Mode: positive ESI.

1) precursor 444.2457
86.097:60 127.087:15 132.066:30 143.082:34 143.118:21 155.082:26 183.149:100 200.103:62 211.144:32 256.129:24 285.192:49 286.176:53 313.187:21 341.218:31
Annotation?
Ion formula C19H34N5O7+; adduct and structure open. This ion alone may not settle the call. Estimated probability 0.94. RT 1.3 min.
Peak assignments: m/z 86.097 C5H12N+ | m/z 127.087 C6H11N2O+ | m/z 132.066 C5H10NO3+ | m/z 143.082 C6H11N2O2+ | m/z 143.118 C7H15N2O+ | m/z 155.082 C7H11N2O2+ | m/z 183.149 C10H19N2O+ | m/z 200.103 C8H14N3O3+ | m/z 211.144 C11H19N2O2+ | m/z 256.129 C11H18N3O4+ | m/z 285.192 C13H25N4O3+ | m/z 286.176 C13H24N3O4+ | m/z 313.187 C14H25N4O4+ | m/z 341.218 C16H29N4O4+

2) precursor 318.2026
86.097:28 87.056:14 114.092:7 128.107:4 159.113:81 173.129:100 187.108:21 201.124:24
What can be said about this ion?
Level 3: related to the [M+H]+ ion of Ser-Ile, CCC(C)C(NC(=O)C(N)CO)C(=O)O, with +C5H9NO (+99.0684 Da). That gives C14H27N3O5 ([M+H]+). The link is tentative. RT 1.8 min.
Peak assignments: m/z 86.097 C5H12N+ | m/z 87.056 C3H7N2O+ | m/z 128.107 C7H14NO+ | m/z 159.113 C7H15N2O2+ | m/z 173.129 C8H17N2O2+ | m/z 187.108 C8H15N2O3+ | m/z 201.124 C9H17N2O3+

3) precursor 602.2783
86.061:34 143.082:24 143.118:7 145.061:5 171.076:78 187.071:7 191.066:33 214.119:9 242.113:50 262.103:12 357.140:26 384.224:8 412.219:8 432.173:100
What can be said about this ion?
C24H40N7O11+; most likely C24H39N7O11 as [M+H]+. No structure assigned. Estimated probability 0.99. RT 1.4 min.
Peak assignments: m/z 86.061 C4H8NO+ | m/z 143.082 C6H11N2O2+ | m/z 143.118 C7H15N2O+ | m/z 145.061 C5H9N2O3+ | m/z 171.076 C7H11N2O3+ | m/z 187.071 C7H11N2O4+ | m/z 191.066 C6H11N2O5+ | m/z 214.119 C9H16N3O3+ | m/z 242.113 C10H16N3O4+ | m/z 262.103 C9H16N3O6+ | m/z 432.173 C16H26N5O9+

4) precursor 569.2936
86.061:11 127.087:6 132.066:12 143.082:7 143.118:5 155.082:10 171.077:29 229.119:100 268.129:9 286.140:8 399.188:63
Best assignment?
C25H41N6O9+; most likely C25H40N6O9 as [M+H]+. No structure assigned. Estimated probability 0.91. RT 1.8 min.
Ranked candidates for C25H40N6O9 [M+H]+: CC(C)CC(NC(=O)CN)C(=O)N1CC(O)CC1C(=O)NCC(=O)N1CCCC1C(=O)N1CC(O)CC1C(=O)O (in silico): 8% | CCC(C)C(NC(=O)CN)C(=O)N1CC(O)CC1C(=O)NCC(=O)N1CCCC1C(=O)N1CC(O)CC1C(=O)O (in silico): 3% | not listed: 89%
Peak assignments: m/z 86.061 C4H8NO+ | m/z 127.087 C6H11N2O+ | m/z 132.066 C5H10NO3+ | m/z 143.082 C6H11N2O2+ | m/z 143.118 C7H15N2O+ | m/z 155.082 C7H11N2O2+ | m/z 171.077 C7H11N2O3+ | m/z 229.119 C10H17N2O4+ | m/z 268.129 C12H18N3O4+ | m/z 286.140 C12H20N3O5+ | m/z 399.188 C17H27N4O7+

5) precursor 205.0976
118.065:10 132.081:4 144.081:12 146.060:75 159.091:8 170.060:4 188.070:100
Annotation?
[M+H]+ of Tryptophan (C11H12N2O2); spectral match. c1cccc2[nH]cc(CC(N)C(=O)O)c12 Ambiguous: O=C(O)CNCc1c[nH]c2ccccc12 fits too. RT 1.6 min.
Peak assignments: m/z 118.065 C8H8N+ | m/z 132.081 C9H10N+ | m/z 144.081 C10H10N+ | m/z 146.060 C9H8NO+ | m/z 159.091 C10H11N2+ | m/z 170.060 C11H8NO+ | m/z 188.070 C11H10NO2+

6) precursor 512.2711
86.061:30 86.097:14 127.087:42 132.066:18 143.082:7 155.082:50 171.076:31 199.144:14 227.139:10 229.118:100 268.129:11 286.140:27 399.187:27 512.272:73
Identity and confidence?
C23H38N5O8+; most likely C23H37N5O8 as [M+H]+. No structure assigned. Estimated probability 0.99. RT 1.5 min.
Peak assignments: m/z 86.061 C4H8NO+ | m/z 86.097 C5H12N+ | m/z 127.087 C6H11N2O+ | m/z 132.066 C5H10NO3+ | m/z 143.082 C6H11N2O2+ | m/z 155.082 C7H11N2O2+ | m/z 171.076 C7H11N2O3+ | m/z 199.144 C10H19N2O2+ | m/z 227.139 C11H19N2O3+ | m/z 229.118 C10H17N2O4+ | m/z 268.129 C12H18N3O4+ | m/z 286.140 C12H20N3O5+ | m/z 399.187 C17H27N4O7+ | m/z 512.272 precursor

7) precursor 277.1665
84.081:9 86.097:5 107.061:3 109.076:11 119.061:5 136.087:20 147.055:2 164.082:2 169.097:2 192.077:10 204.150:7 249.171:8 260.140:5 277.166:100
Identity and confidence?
Formula C14H20N4O2 ([M+H]+), rings plus double bonds: 7. No structure assigned. RT 1.5 min.
Peak assignments: m/z 84.081 C5H10N+ | m/z 86.097 C5H12N+ | m/z 107.061 C6H7N2+ | m/z 109.076 C6H9N2+ | m/z 119.061 C7H7N2+ | m/z 136.087 C7H10N3+ | m/z 147.055 C8H7N2O+ | m/z 164.082 C8H10N3O+ | m/z 169.097 C8H13N2O2+ | m/z 192.077 C9H10N3O2+ | m/z 204.150 C12H18N3+ | m/z 249.171 C13H21N4O+ | m/z 260.140 C14H18N3O2+ | m/z 277.166 precursor

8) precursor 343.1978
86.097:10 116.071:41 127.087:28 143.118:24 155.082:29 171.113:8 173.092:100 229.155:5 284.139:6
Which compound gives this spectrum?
C15H27N4O5+; most likely C15H26N4O5 as [M+H]+. No structure assigned. Estimated probability 0.98. RT 1.2 min.
Peak assignments: m/z 86.097 C5H12N+ | m/z 116.071 C5H10NO2+ | m/z 127.087 C6H11N2O+ | m/z 143.118 C7H15N2O+ | m/z 155.082 C7H11N2O2+ | m/z 171.113 C8H15N2O2+ | m/z 173.092 C7H13N2O3+ | m/z 229.155 C11H21N2O3+

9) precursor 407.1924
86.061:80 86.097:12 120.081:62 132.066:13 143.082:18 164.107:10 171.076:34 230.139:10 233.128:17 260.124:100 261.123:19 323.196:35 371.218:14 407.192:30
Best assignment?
C19H27N4O6+; most likely C19H26N4O6 as [M+H]+. No structure assigned. Estimated probability 0.91. RT 1.5 min.
Peak assignments: m/z 86.061 C4H8NO+ | m/z 86.097 C5H12N+ | m/z 120.081 C8H10N+ | m/z 132.066 C5H10NO3+ | m/z 143.082 C6H11N2O2+ | m/z 164.107 C10H14NO+ | m/z 171.076 C7H11N2O3+ | m/z 230.139 C11H20NO4+ | m/z 233.128 C13H17N2O2+ | m/z 260.124 C10H18N3O5+ | m/z 261.123 C14H17N2O3+ | m/z 323.196 C17H27N2O4+ | m/z 407.192 precursor

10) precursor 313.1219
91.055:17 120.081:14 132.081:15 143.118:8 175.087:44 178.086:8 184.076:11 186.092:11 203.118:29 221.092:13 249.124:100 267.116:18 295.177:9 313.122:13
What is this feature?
C14H21N2O4S+; most likely C14H20N2O4S as [M+H]+. No structure assigned. Likely class: Carboxylic acids and derivatives. Estimated probability 0.97. RT 1.7 min.
Ranked candidates for C14H20N2O4S [M+H]+: CS(=O)CCC(N)C(=O)NC(Cc1ccccc1)C(=O)O (in silico): 22% | not listed: 78%
Peak assignments: m/z 91.055 C7H7+ | m/z 120.081 C8H10N+ | m/z 132.081 C9H10N+ | m/z 143.118 C7H15N2O+ | m/z 175.087 C10H11N2O+ | m/z 178.086 C10H12NO2+ | m/z 184.076 C12H10NO+ | m/z 186.092 C12H12NO+ | m/z 203.118 C12H15N2O+ | m/z 221.092 C11H13N2O3+ | m/z 249.124 C13H17N2O3+ | m/z 267.116 C13H19N2O2S+ | m/z 313.122 precursor

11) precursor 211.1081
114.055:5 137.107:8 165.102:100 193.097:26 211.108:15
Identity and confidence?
Ion formula C10H15N2O3+; adduct and structure open. Likely class: Carboxylic acids and derivatives. May be an in-source fragment. Estimated probability 1.00. RT 1.4 min.
Peak assignments: m/z 114.055 C5H8NO2+ | m/z 137.107 C8H13N2+ | m/z 165.102 C9H13N2O+ | m/z 193.097 C10H13N2O2+ | m/z 211.108 precursor

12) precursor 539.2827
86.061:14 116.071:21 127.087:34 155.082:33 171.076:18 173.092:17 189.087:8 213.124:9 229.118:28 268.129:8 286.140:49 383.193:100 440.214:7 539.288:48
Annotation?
C24H39N6O8+; most likely C24H38N6O8 as [M+H]+. No structure assigned. Estimated probability 0.93. RT 1.2 min.
Ranked candidates for C24H38N6O8 [M+H]+: CC(C)C(N)C(=O)NCC(=O)N1CCCC1C(=O)N1CC(O)CC1C(=O)NCC(=O)N1CCCC1C(=O)O (in silico): 19% | not listed: 81%
Peak assignments: m/z 86.061 C4H8NO+ | m/z 116.071 C5H10NO2+ | m/z 127.087 C6H11N2O+ | m/z 155.082 C7H11N2O2+ | m/z 171.076 C7H11N2O3+ | m/z 173.092 C7H13N2O3+ | m/z 189.087 C7H13N2O4+ | m/z 213.124 C10H17N2O3+ | m/z 229.118 C10H17N2O4+ | m/z 268.129 C12H18N3O4+ | m/z 286.140 C12H20N3O5+ | m/z 383.193 C17H27N4O6+ | m/z 440.214 C19H30N5O7+ | m/z 539.288 precursor

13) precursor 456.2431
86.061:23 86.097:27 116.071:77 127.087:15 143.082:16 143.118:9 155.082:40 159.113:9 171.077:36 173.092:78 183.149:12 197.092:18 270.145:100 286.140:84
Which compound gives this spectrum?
C20H34N5O7+; most likely C20H33N5O7 as [M+H]+. No structure assigned. Likely class: Carboxylic acids and derivatives. Estimated probability 0.95. RT 1.4 min.
Peak assignments: m/z 86.061 C4H8NO+ | m/z 86.097 C5H12N+ | m/z 116.071 C5H10NO2+ | m/z 127.087 C6H11N2O+ | m/z 143.082 C6H11N2O2+ | m/z 143.118 C7H15N2O+ | m/z 155.082 C7H11N2O2+ | m/z 159.113 C7H15N2O2+ | m/z 171.077 C7H11N2O3+ | m/z 173.092 C7H13N2O3+ | m/z 183.149 C10H19N2O+ | m/z 197.092 C9H13N2O3+ | m/z 270.145 C12H20N3O4+ | m/z 286.140 C12H20N3O5+

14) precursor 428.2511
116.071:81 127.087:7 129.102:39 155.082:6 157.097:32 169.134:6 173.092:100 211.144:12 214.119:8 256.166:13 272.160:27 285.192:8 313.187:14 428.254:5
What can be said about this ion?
C19H34N5O6+; most likely C19H33N5O6 as [M+H]+. No structure assigned. Likely class: Polypeptides. Estimated probability 0.99. RT 1.5 min.
Ranked candidates for C19H33N5O6 [M+H]+: CC(C)C(NC(=O)CN)C(=O)NC(C(=O)NCC(=O)N1CCCC1C(=O)O)C(C)C (in silico): 13% | CC(C)C(N)C(=O)NCC(=O)NC(C(=O)NCC(=O)N1CCCC1C(=O)O)C(C)C (in silico): 8% | not listed: 79%
Peak assignments: m/z 116.071 C5H10NO2+ | m/z 127.087 C6H11N2O+ | m/z 129.102 C6H13N2O+ | m/z 155.082 C7H11N2O2+ | m/z 157.097 C7H13N2O2+ | m/z 169.134 C9H17N2O+ | m/z 173.092 C7H13N2O3+ | m/z 211.144 C11H19N2O2+ | m/z 214.119 C9H16N3O3+ | m/z 256.166 C12H22N3O3+ | m/z 272.160 C12H22N3O4+ | m/z 285.192 C13H25N4O3+ | m/z 313.187 C14H25N4O4+ | m/z 428.254 precursor

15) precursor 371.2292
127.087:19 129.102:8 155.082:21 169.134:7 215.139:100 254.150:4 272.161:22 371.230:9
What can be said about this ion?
C17H31N4O5+; most likely C17H30N4O5 as [M+H]+. No structure assigned. Estimated probability 1.00. RT 1.4 min.
Ranked candidates for C17H30N4O5 [M+H]+: CC(C)C(N)C(=O)NCC(=O)N1CCCC1C(=O)NC(C(=O)O)C(C)C (in silico): 22% | not listed: 78%
Peak assignments: m/z 127.087 C6H11N2O+ | m/z 129.102 C6H13N2O+ | m/z 155.082 C7H11N2O2+ | m/z 169.134 C9H17N2O+ | m/z 215.139 C10H19N2O3+ | m/z 254.150 C12H20N3O3+ | m/z 272.161 C12H22N3O4+ | m/z 371.230 precursor

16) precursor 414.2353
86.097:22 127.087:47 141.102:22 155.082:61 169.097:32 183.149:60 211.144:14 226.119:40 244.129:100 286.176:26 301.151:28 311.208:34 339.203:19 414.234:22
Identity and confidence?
C18H32N5O6+; most likely C18H31N5O6 as [M+H]+. No structure assigned. Estimated probability 0.98. RT 1.3 min.
Peak assignments: m/z 86.097 C5H12N+ | m/z 127.087 C6H11N2O+ | m/z 141.102 C7H13N2O+ | m/z 155.082 C7H11N2O2+ | m/z 169.097 C8H13N2O2+ | m/z 183.149 C10H19N2O+ | m/z 211.144 C11H19N2O2+ | m/z 226.119 C10H16N3O3+ | m/z 244.129 C10H18N3O4+ | m/z 286.176 C13H24N3O4+ | m/z 301.151 C12H21N4O5+ | m/z 311.208 C15H27N4O3+ | m/z 339.203 C16H27N4O4+ | m/z 414.234 precursor

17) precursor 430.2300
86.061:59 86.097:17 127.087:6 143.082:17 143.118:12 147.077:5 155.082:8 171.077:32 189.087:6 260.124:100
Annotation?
C18H32N5O7+; most likely C18H31N5O7 as [M+H]+. No structure assigned. Likely class: Carboxylic acids and derivatives. Estimated probability 0.99. RT 1.2 min.
Ranked candidates for C18H31N5O7 [M+H]+: CC(C)CC(NC(=O)CN)C(=O)N1CC(O)CC1C(=O)NCC(=O)NC(C)C(=O)O (in silico): 8% | CCC(C)C(NC(=O)CN)C(=O)N1CC(O)CC1C(=O)NCC(=O)NC(C)C(=O)O (in silico): 3% | not listed: 89%
Peak assignments: m/z 86.061 C4H8NO+ | m/z 86.097 C5H12N+ | m/z 127.087 C6H11N2O+ | m/z 143.082 C6H11N2O2+ | m/z 143.118 C7H15N2O+ | m/z 147.077 C5H11N2O3+ | m/z 155.082 C7H11N2O2+ | m/z 171.077 C7H11N2O3+ | m/z 189.087 C7H13N2O4+ | m/z 260.124 C10H18N3O5+

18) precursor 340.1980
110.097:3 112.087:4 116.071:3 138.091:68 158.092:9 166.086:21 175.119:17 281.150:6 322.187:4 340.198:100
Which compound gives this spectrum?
Ion formula C15H26N5O4+; adduct and structure open. Estimated probability 0.99. RT 1.3 min.
Peak assignments: m/z 110.097 C7H12N+ | m/z 112.087 C5H10N3+ | m/z 116.071 C5H10NO2+ | m/z 138.091 C8H12NO+ | m/z 158.092 C6H12N3O2+ | m/z 166.086 C9H12NO2+ | m/z 175.119 C6H15N4O2+ | m/z 281.150 C14H21N2O4+ | m/z 322.187 C15H24N5O3+ | m/z 340.198 precursor

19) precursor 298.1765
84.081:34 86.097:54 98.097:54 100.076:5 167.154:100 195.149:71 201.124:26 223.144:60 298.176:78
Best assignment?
Tentative composition C14H24N3O4+. Estimated probability 0.51. RT 1.7 min.
Peak assignments: m/z 84.081 C5H10N+ | m/z 86.097 C5H12N+ | m/z 98.097 C6H12N+ | m/z 100.076 C5H10NO+ | m/z 167.154 C10H19N2+ | m/z 195.149 C11H19N2O+ | m/z 201.124 C9H17N2O3+ | m/z 223.144 C12H19N2O2+ | m/z 298.176 precursor

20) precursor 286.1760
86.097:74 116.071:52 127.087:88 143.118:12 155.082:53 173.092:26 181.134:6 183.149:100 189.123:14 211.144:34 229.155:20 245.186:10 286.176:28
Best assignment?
Ion formula C13H24N3O4+; adduct and structure open. Estimated probability 1.00. RT 1.3 min.
Peak assignments: m/z 86.097 C5H12N+ | m/z 116.071 C5H10NO2+ | m/z 127.087 C6H11N2O+ | m/z 143.118 C7H15N2O+ | m/z 155.082 C7H11N2O2+ | m/z 173.092 C7H13N2O3+ | m/z 181.134 C10H17N2O+ | m/z 183.149 C10H19N2O+ | m/z 189.123 C8H17N2O3+ | m/z 211.144 C11H19N2O2+ | m/z 229.155 C11H21N2O3+ | m/z 286.176 precursor

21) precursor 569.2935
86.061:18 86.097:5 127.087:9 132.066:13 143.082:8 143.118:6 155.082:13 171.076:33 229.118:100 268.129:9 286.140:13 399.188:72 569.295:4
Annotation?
C25H41N6O9+; most likely C25H40N6O9 as [M+H]+. No structure assigned. Estimated probability 0.91. RT 1.4 min.
Ranked candidates for C25H40N6O9 [M+H]+: CC(C)CC(NC(=O)CN)C(=O)N1CC(O)CC1C(=O)NCC(=O)N1CCCC1C(=O)N1CC(O)CC1C(=O)O (in silico): 8% | CCC(C)C(NC(=O)CN)C(=O)N1CC(O)CC1C(=O)NCC(=O)N1CCCC1C(=O)N1CC(O)CC1C(=O)O (in silico): 3% | not listed: 89%
Peak assignments: m/z 86.061 C4H8NO+ | m/z 86.097 C5H12N+ | m/z 127.087 C6H11N2O+ | m/z 132.066 C5H10NO3+ | m/z 143.082 C6H11N2O2+ | m/z 143.118 C7H15N2O+ | m/z 155.082 C7H11N2O2+ | m/z 171.076 C7H11N2O3+ | m/z 229.118 C10H17N2O4+ | m/z 268.129 C12H18N3O4+ | m/z 286.140 C12H20N3O5+ | m/z 399.188 C17H27N4O7+ | m/z 569.295 precursor

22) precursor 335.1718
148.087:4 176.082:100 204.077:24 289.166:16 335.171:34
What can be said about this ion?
Ion formula C16H23N4O4+; adduct and structure open. Estimated probability 1.00. RT 1.4 min.
Peak assignments: m/z 148.087 C8H10N3+ | m/z 176.082 C9H10N3O+ | m/z 204.077 C10H10N3O2+ | m/z 289.166 C15H21N4O2+ | m/z 335.171 precursor

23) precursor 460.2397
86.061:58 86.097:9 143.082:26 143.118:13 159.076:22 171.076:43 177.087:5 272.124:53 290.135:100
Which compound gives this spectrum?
C19H34N5O8+; most likely C19H33N5O8 as [M+H]+. No structure assigned. Estimated probability 0.99. RT 1.5 min.
Peak assignments: m/z 86.061 C4H8NO+ | m/z 86.097 C5H12N+ | m/z 143.082 C6H11N2O2+ | m/z 143.118 C7H15N2O+ | m/z 159.076 C6H11N2O3+ | m/z 171.076 C7H11N2O3+ | m/z 177.087 C6H13N2O4+ | m/z 272.124 C11H18N3O5+ | m/z 290.135 C11H20N3O6+

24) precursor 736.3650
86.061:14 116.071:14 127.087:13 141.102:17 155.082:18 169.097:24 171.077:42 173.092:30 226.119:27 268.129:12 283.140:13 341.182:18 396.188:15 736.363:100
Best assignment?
C32H50N9O11+; most likely C32H49N9O11 as [M+H]+. No structure assigned. Estimated probability 0.93. RT 1.6 min.
Peak assignments: m/z 86.061 C4H8NO+ | m/z 116.071 C5H10NO2+ | m/z 127.087 C6H11N2O+ | m/z 141.102 C7H13N2O+ | m/z 155.082 C7H11N2O2+ | m/z 169.097 C8H13N2O2+ | m/z 171.077 C7H11N2O3+ | m/z 173.092 C7H13N2O3+ | m/z 226.119 C10H16N3O3+ | m/z 268.129 C12H18N3O4+ | m/z 736.363 precursor

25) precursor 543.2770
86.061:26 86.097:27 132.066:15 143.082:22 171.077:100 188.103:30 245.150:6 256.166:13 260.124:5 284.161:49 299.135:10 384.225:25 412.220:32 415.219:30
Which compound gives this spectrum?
C23H39N6O9+; most likely C23H38N6O9 as [M+H]+. No structure assigned. Estimated probability 0.93. RT 1.7 min.
Peak assignments: m/z 86.061 C4H8NO+ | m/z 86.097 C5H12N+ | m/z 132.066 C5H10NO3+ | m/z 143.082 C6H11N2O2+ | m/z 171.077 C7H11N2O3+ | m/z 188.103 C7H14N3O3+ | m/z 256.166 C12H22N3O3+ | m/z 260.124 C10H18N3O5+ | m/z 284.161 C13H22N3O4+ | m/z 299.135 C12H19N4O5+ | m/z 412.220 C18H30N5O6+ | m/z 415.219 C18H31N4O7+

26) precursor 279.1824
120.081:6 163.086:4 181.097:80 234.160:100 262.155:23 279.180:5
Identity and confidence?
C14H23N4O2+; most likely C14H22N4O2 as [M+H]+. No structure assigned. Likely class: Carboxylic acids and derivatives. Estimated probability 0.85. RT 1.7 min.
Ranked candidates for C14H22N4O2 [M+H]+: Cc1nc(C(=O)NC(C(N)=O)C(C)C)c2n1CCCC2 (in silico): 13% | not listed: 87%
Peak assignments: m/z 120.081 C8H10N+ | m/z 163.086 C9H11N2O+ | m/z 181.097 C9H13N2O2+ | m/z 234.160 C13H20N3O+ | m/z 262.155 C14H20N3O2+ | m/z 279.180 precursor

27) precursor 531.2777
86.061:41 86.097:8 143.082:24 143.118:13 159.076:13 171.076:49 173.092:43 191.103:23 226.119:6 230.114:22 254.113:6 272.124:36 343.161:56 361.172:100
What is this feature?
C22H39N6O9+; most likely C22H38N6O9 as [M+H]+. No structure assigned. Estimated probability 0.97. RT 1.3 min.
Peak assignments: m/z 86.061 C4H8NO+ | m/z 86.097 C5H12N+ | m/z 143.082 C6H11N2O2+ | m/z 143.118 C7H15N2O+ | m/z 159.076 C6H11N2O3+ | m/z 171.076 C7H11N2O3+ | m/z 173.092 C7H13N2O3+ | m/z 191.103 C7H15N2O4+ | m/z 226.119 C10H16N3O3+ | m/z 230.114 C9H16N3O4+ | m/z 254.113 C11H16N3O4+ | m/z 272.124 C11H18N3O5+ | m/z 343.161 C14H23N4O6+ | m/z 361.172 C14H25N4O7+

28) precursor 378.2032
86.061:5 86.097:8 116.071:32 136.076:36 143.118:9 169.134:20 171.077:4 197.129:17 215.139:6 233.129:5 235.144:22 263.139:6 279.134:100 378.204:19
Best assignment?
C19H28N3O5+; most likely C19H27N3O5 as [M+H]+. No structure assigned. Estimated probability 0.97. RT 1.8 min.
Ranked candidates for C19H27N3O5 [M+H]+: Val-Tyr-Pro, CC(C)C(N)C(=O)NC(Cc1ccc(O)cc1)C(=O)N1CCCC1C(=O)O: 12% | Val-Pro-Tyr, CC(C)C(N)C(=O)N1CCCC1C(=O)NC(Cc1ccc(O)cc1)C(=O)O: 7% | not listed: 81%
Peak assignments: m/z 86.061 C4H8NO+ | m/z 86.097 C5H12N+ | m/z 116.071 C5H10NO2+ | m/z 136.076 C8H10NO+ | m/z 143.118 C7H15N2O+ | m/z 169.134 C9H17N2O+ | m/z 171.077 C7H11N2O3+ | m/z 197.129 C10H17N2O2+ | m/z 215.139 C10H19N2O3+ | m/z 233.129 C13H17N2O2+ | m/z 235.144 C13H19N2O2+ | m/z 263.139 C14H19N2O3+ | m/z 279.134 C14H19N2O4+ | m/z 378.204 precursor

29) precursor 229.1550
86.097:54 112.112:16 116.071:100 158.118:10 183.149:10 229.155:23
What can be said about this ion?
Ion formula C11H21N2O3+; adduct and structure open. Estimated probability 1.00. RT 1.5 min.
Peak assignments: m/z 86.097 C5H12N+ | m/z 112.112 C7H14N+ | m/z 116.071 C5H10NO2+ | m/z 158.118 C8H16NO2+ | m/z 183.149 C10H19N2O+ | m/z 229.155 precursor

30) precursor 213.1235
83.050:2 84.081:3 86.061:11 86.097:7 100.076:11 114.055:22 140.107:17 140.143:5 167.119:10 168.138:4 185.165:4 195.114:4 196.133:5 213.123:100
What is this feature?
Ion formula C10H17N2O3+; adduct and structure open. Estimated probability 1.00. RT 1.4 min.
Ranked candidates for C10H16N2O3 [M+H]+: CC(C)C1NC(=O)C2CC(O)CN2C1=O: 18% | CC(C)C1NC(=O)C2C(O)CCN2C1=O: 9% | staphyloamide B, CC(C)C1NC(=O)C2(O)CCCN2C1=O: 5% | CC(C)C1N=C(O)C2CCC(O)N2C1=O (in silico): 4% | not listed: 64%
Peak assignments: m/z 83.050 C5H7O+ | m/z 84.081 C5H10N+ | m/z 86.061 C4H8NO+ | m/z 86.097 C5H12N+ | m/z 100.076 C5H10NO+ | m/z 114.055 C5H8NO2+ | m/z 140.107 C8H14NO+ | m/z 167.119 C9H15N2O+ | m/z 195.114 C10H15N2O2+ | m/z 213.123 precursor

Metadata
Source: Alteromonas
Mass spectrometer: Q Exactive
Run details: genotype: wild type; extract: PPL SPE, not acidified; medium: iron-free medium
Study: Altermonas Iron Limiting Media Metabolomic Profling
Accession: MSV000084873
